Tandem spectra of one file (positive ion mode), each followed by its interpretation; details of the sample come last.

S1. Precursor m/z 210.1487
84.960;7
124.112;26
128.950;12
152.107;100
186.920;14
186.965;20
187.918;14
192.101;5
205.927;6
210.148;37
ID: Composition C12H20NO2+; not identified further. RT 0.8 min.

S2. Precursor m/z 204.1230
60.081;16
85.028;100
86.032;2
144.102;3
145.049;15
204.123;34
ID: Composition C9H18NO4+; not identified further. Likely class: Carboxylic acids and derivatives. RT 0.3 min.

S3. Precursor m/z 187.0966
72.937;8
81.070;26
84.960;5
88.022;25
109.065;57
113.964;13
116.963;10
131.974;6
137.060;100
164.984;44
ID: C9H15O4+; most likely C9H14O4 as [M+H]+. No structure assigned. RT 2.8 min.

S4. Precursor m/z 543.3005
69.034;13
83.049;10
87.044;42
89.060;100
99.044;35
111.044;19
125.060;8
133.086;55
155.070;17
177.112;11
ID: Composition C24H47O13+; not identified further. RT 2.8 min.

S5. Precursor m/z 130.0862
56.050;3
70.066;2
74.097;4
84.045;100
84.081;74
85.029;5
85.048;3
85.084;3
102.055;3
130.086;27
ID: Composition C6H12NO2+; not identified further. Likely class: Carboxylic acids and derivatives. RT 0.2 min.

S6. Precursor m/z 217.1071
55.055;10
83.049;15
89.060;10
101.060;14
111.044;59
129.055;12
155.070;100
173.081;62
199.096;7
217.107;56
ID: Composition C10H17O5+; not identified further. RT 2.8 min.

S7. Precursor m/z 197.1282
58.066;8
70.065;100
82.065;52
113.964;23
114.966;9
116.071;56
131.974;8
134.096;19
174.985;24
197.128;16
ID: C10H17N2O2+; most likely C10H16N2O2 as [M+H]+. No structure assigned. Likely class: Carboxylic acids and derivatives. RT 1.0 min.

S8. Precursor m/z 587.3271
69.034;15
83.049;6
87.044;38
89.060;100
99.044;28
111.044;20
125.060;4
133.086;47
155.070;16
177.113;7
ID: Composition C26H51O14+; not identified further. RT 2.9 min.

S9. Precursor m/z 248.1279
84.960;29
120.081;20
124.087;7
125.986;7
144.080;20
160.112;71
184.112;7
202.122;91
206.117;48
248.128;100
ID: C14H18NO3+; most likely C14H17NO3 as [M+H]+. No structure assigned. Likely class: Carboxylic acids and derivatives. RT 4.0 min.
Chance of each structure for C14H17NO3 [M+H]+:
- 0.44 2-(4-oxopent-2-en-2-ylamino)-3-phenylpropanoic acid, CC(=O)C=C(C)NC(Cc1ccccc1)C(=O)O
- 0.56 not listed

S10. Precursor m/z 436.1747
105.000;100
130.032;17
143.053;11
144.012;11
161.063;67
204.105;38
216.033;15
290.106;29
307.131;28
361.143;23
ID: C17H30N3O8S+; most likely C17H29N3O8S as [M+H]+. No structure assigned. Likely class: Carboxylic acids and derivatives. RT 3.0 min.
Chance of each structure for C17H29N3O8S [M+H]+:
- 0.22 CCCCOC(=O)CCSCC(NC(=O)CCC(N)C(=O)O)C(=O)NCC(=O)O (in silico)
- 0.78 not listed

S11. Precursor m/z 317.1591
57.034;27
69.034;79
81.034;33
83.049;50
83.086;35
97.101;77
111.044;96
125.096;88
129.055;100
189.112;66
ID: Ion formula probably C15H25O7+. RT 3.1 min.

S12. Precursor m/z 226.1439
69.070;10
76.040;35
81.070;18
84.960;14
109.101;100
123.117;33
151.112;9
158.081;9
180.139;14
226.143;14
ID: Composition C12H20NO3+; not identified further. Likely class: Carboxylic acids and derivatives. RT 2.6 min.

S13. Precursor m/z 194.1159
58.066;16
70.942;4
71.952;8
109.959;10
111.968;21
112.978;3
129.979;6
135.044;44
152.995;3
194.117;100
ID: Unassigned. RT 2.6 min.

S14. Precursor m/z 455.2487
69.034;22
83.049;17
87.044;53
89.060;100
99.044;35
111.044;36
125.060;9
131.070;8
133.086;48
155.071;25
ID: Composition C20H39O11+; not identified further. RT 2.6 min.

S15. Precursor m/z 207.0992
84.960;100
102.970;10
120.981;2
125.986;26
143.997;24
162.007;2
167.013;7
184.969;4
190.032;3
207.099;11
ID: Unknown. RT 2.3 min.

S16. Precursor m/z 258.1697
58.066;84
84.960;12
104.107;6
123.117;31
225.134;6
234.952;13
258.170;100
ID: C13H24NO4+; most likely C13H23NO4 as [M+H]+. No structure assigned. RT 0.8 min.
Chance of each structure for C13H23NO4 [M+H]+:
- 0.39 4-oxo-4-(2,2,6,6-tetramethylpiperidin-4-yl)oxybutanoic acid, CC1(C)CC(OC(=O)CCC(=O)O)CC(C)(C)N1
- 0.07 COC(=O)CC(=O)OC1CC(C)(C)NC(C)(C)C1
- 0.54 not listed

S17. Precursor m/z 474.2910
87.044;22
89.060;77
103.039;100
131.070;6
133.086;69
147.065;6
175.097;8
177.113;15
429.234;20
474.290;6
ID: C20H44NO11+; most likely C20H40O11 as [M+NH4]+. No structure assigned. RT 2.7 min.
Chance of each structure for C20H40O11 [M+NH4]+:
- 0.19 CCOC(=O)COCCOCCOCCOCCOCCOCCOCCOCCO (in silico)
- 0.81 not listed

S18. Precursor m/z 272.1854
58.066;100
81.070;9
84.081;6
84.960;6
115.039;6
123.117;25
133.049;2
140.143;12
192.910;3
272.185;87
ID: C14H26NO4+; most likely C14H25NO4 as [M+H]+. No structure assigned. Likely class: Fatty Acyls. RT 2.2 min.
Chance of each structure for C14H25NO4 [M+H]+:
- 0.25 COC(=O)CCC(=O)OC1CC(C)(C)NC(C)(C)C1
- 0.23 CC1(C)CC(OC(=O)CCCC(=O)O)CC(C)(C)N1
- 0.04 CC(CC(=O)OC1CC(C)(C)NC(C)(C)C1)C(=O)O
- 0.48 not listed

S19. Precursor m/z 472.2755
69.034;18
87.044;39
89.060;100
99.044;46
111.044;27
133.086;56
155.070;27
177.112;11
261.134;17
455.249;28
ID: C20H42NO11+; most likely C20H38O11 as [M+NH4]+. No structure assigned. RT 2.6 min.
Chance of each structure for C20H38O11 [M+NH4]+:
- 0.12 OCCOCCOCCOCCOC1COC2C(OCCOCCOCCO)COC12 (in silico)
- 0.03 OCCOCCOCCOCCOC=COC=COCCOCCOCCOCCO (in silico)
- 0.85 not listed

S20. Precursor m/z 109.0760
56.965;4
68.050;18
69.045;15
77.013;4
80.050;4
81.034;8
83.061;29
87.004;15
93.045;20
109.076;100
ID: Composition C6H9N2+; not identified further. RT 0.3 min.

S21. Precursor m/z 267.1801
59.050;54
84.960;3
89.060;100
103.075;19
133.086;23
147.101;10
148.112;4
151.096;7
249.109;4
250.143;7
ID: C12H27O6+; most likely C12H26O6 as [M+H]+. No structure assigned. Likely class: Organooxygen compounds. RT 2.4 min.
Chance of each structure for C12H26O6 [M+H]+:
- 0.08 CC(O)COCCOCCOCCOCC(C)O
- 0.05 CC(CO)OCCOCCOCCOC(C)CO
- 0.05 OCCCOCCOCCOCCOCCCO
- 0.04 CC(CO)OCC(C)OCCOCCOCCO (in silico)
- 0.03 CC(O)COC(C)COCCOCCOCCO (in silico)
- 0.75 not listed

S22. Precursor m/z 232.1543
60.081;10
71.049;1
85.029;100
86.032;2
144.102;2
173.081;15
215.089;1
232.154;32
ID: CAR 4:0, C11H22NO4, [M]+ (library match). Class: acylcarnitine. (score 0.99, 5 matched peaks). RT 0.6 min.

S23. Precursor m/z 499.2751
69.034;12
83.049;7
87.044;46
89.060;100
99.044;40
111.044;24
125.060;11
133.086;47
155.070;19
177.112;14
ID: C22H43O12+; most likely C22H42O12 as [M+H]+. No structure assigned. RT 2.7 min.
Chance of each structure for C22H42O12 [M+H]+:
- 0.43 OCCOCCOCCOCCOC1COC2C(OCCOCCOCCOCCO)COC12
- 0.11 O=C(CCCCC(=O)OCCOCCOCCOCCO)OCCOCCOCCOCCO
- 0.46 not listed

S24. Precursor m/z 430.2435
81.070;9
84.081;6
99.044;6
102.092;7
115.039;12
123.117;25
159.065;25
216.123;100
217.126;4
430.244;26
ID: Composition C21H36NO8+; not identified further. Likely class: Carboxylic acids and derivatives. RT 3.1 min.

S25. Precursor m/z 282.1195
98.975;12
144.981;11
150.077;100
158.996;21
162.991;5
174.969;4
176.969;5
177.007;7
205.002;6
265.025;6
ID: Composition C11H16N5O4+; not identified further. Likely class: Purine nucleosides. RT 0.3 min.

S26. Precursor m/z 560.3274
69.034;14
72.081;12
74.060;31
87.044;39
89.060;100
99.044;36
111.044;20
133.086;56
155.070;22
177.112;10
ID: Composition C24H50NO13+; not identified further. RT 2.8 min.

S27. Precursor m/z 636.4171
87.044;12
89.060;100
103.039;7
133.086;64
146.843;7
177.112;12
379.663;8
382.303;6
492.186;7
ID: C28H62NO14+; most likely C28H58O14 as [M+NH4]+. No structure assigned. Likely class: Organooxygen compounds. RT 3.0 min.
Chance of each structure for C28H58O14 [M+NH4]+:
- 0.19 CCOCCOCCOCCOCCOCCOCCOCCOCCOCCOCCOCCOCCOCCO
- 0.13 OCCOCCOCCOCCOCCOCCOCCCCOCCOCCOCCOCCOCCOCCO (in silico)
- 0.68 not listed

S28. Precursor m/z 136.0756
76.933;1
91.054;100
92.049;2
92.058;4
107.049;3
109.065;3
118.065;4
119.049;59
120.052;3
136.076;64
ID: Composition C8H10NO+; not identified further. Possibly formed in the source. RT 0.4 min.

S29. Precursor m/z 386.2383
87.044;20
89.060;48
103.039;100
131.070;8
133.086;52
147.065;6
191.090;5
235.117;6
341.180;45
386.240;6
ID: C16H36NO9+; most likely C16H32O9 as [M+NH4]+. No structure assigned. RT 2.3 min.
Chance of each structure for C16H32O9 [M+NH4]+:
- 0.14 CCOC(=O)COCCOCCOCCOCCOCCOCCO
- 0.86 not listed

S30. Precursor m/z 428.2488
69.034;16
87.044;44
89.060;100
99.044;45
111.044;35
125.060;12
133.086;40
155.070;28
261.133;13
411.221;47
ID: C18H38NO10+; most likely C18H34O10 as [M+NH4]+. No structure assigned. RT 2.4 min.

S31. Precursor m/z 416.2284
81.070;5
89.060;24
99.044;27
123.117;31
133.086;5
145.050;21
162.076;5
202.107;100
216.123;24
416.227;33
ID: C20H34NO8+; most likely C20H33NO8 as [M+H]+. No structure assigned. RT 2.7 min.

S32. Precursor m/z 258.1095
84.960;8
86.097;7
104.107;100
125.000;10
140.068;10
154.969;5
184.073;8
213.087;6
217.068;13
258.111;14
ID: Composition C8H21NO6P+; not identified further. Likely class: Glycerophospholipids. RT 0.3 min.

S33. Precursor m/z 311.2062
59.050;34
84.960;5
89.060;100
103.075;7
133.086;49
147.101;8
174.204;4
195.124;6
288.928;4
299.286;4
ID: C14H31O7+; most likely C14H30O7 as [M+H]+. No structure assigned. Likely class: Organooxygen compounds. RT 2.7 min.
Chance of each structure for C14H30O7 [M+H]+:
- 0.08 CC(O)COC(C)COCCOCCOCCOCCO (in silico)
- 0.07 CC(CO)OCC(C)OCCOCCOCCOCCO (in silico)
- 0.03 CC(O)COCCOCCOCCOCCOCC(C)O (in silico)
- 0.82 not listed

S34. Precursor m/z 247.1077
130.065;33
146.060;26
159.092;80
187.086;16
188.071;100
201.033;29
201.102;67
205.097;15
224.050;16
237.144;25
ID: C13H14N2O3, [M+H]+: N-Acetyltryptophan or an isomer (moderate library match). CC(=O)NC(Cc1c[nH]c2ccccc12)C(=O)O. Compound class: Organic acids and derivatives / Carboxylic acids and derivatives. RT 3.0 min.

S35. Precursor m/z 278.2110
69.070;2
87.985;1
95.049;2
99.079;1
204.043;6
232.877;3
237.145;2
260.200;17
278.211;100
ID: Composition C17H28NO2+; not identified further. RT 4.0 min.
Chance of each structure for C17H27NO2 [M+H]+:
- 0.09 CC1CC(O)C23CC4CN(C)CCC4C2C(=O)CC3C1
- 0.05 7-pentyl-1-azatricyclo[6.4.1.04,13]tridecane-6,12-dione, CCCCCC1C(=O)CC2CCN3C(=O)CCCC1C23
- 0.03 CC1CC2CC(=O)C3CCCN4CCCCC23C4(O)C1
- 0.83 not listed

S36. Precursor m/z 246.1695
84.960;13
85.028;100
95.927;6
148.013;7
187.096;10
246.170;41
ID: Composition C12H24NO4+; not identified further. RT 1.6 min.

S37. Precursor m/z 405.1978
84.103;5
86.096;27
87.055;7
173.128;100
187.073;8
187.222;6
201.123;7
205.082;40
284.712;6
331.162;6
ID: C16H29N4O8+; most likely C16H28N4O8 as [M+H]+. No structure assigned. Likely class: Polypeptides. RT 0.8 min.
Chance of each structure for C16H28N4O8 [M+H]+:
- 0.17 CC(C)CC(NC(=O)C(N)CO)C(=O)NC(CC(=O)O)C(=O)NC(C)C(=O)O (in silico)
- 0.83 not listed

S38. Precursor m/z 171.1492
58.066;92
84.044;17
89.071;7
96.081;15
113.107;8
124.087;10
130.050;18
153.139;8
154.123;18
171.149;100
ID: C9H19N2O+; most likely C9H18N2O as [M+H]+. No structure assigned. RT 0.3 min.
Chance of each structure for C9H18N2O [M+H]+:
- 0.10 CC1(C)CC(=NO)CC(C)(C)N1
- 0.90 not listed

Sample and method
Organism or sample type: Mus musculus
Mass spectrometer: Q Exactive
Strain: C57BL/6N
Extract: methanol-water (4:1)
Treatment: control (no sleep deprivation)
Health: healthy
Material: serum
Method: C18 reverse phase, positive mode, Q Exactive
Project: ONR Primary - plasma
Keywords: sleep, GNPS, plasma, metabolomics
